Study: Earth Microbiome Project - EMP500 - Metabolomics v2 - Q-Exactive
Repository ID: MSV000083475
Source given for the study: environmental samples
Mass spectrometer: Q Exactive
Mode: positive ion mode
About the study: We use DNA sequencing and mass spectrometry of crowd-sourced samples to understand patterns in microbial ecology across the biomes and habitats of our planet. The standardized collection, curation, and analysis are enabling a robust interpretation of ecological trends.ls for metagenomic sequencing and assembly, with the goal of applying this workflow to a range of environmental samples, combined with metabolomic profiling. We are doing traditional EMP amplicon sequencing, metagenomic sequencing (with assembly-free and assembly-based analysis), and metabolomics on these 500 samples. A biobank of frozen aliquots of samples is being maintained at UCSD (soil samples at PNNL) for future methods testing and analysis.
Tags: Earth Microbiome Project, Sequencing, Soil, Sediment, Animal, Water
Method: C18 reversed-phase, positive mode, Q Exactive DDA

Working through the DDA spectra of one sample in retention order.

Spectrum(Id=1, PrecursorMz=383.2782, Z="1+", RtSeconds=488, mz=np.array([67.055,69.070,81.070,83.086,95.085,97.101,105.070,109.101,119.085,121.101,123.117,133.101,147.117,161.132,231.211,245.226,263.237,323.258]), h=np.array([26,29,60,32,56,27,24,36,47,23,22,45,24,20,20,100,36,19]), label=["C5H7+","C5H9+","C6H9+","C6H11+","C7H11+","C7H13+","C8H9+","C8H13+","C9H11+","","","","","C12H17+","","C18H29+","C18H31O+",""])
ID: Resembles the [M+H]+ spectrum of Neodihydroprotolichesterinic acid (CC1C(=O)OC(CCCCCCCCCC(C)(C)C)C1C(=O)O, m/z 327.2530); the precursor differs by +C3H4O. So [M+H]+ of C22H38O5. Treat the relationship as a lead only.

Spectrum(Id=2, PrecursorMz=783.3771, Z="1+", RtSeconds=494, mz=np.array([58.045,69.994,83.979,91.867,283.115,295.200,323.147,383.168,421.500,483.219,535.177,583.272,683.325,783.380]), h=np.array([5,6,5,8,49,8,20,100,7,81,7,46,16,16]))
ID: Not annotated.

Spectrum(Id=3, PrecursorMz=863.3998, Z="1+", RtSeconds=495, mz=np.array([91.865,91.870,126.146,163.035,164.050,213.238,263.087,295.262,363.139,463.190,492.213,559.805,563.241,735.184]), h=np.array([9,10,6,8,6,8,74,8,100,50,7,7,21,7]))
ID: Not annotated.

Spectrum(Id=4, PrecursorMz=425.3775, Z="1+", RtSeconds=504, mz=np.array([69.070,81.070,83.086,91.868,93.070,95.086,107.086,109.101,119.086,121.101,133.101,135.081,135.117,149.133,161.133,189.164,191.179,217.196]), h=np.array([68,31,35,29,22,100,32,87,36,34,41,20,41,32,37,24,68,30]), label=["C5H9+","C6H9+","C6H11+","","C7H9+","C7H11+","C8H11+","C8H13+","C9H11+","","","C9H11O+","","C11H17+","C12H17+","C14H21+","C14H23+","C16H25+"])
ID: The ion is C30H49O+. Confidence 1.00.

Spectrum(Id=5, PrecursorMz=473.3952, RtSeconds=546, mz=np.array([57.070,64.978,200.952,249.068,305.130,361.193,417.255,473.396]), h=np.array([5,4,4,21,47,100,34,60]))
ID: Unassigned.

Spectrum(Id=6, PrecursorMz=462.3952, Z="1+", RtSeconds=547, mz=np.array([57.070,69.070,71.086,81.070,83.086,97.101,138.091,139.075,154.086,164.071,180.102,182.081,192.102,417.374,426.373,444.383,445.366,462.394]), h=np.array([5,7,4,4,5,4,7,10,29,4,19,17,5,7,5,100,6,31]), label=["C4H9+","C5H9+","C5H11+","C6H9+","C6H11+","C7H13+","C8H12NO+","C8H11O2+","C8H12NO2+","","C10H14NO2+","C9H12NO3+","C11H14NO2+","C28H49O2+ loss of CH3NO","C29H48NO+ loss of 2 H2O","C29H50NO2+ loss of H2O","","C29H52NO3+ (precursor)"])
ID: The ion is C29H52NO3+. Confidence 0.92.

Spectrum(Id=7, PrecursorMz=444.3834, Z="1+", RtSeconds=548, mz=np.array([150.091,151.099,416.388,444.383]), h=np.array([21,6,100,11]), label=["C9H12NO+","","C28H50NO+ loss of CO","C29H50NO2+ (precursor)"])
ID: Tentative composition C29H50NO2+. This ion alone may not settle the call. Confidence 0.88.
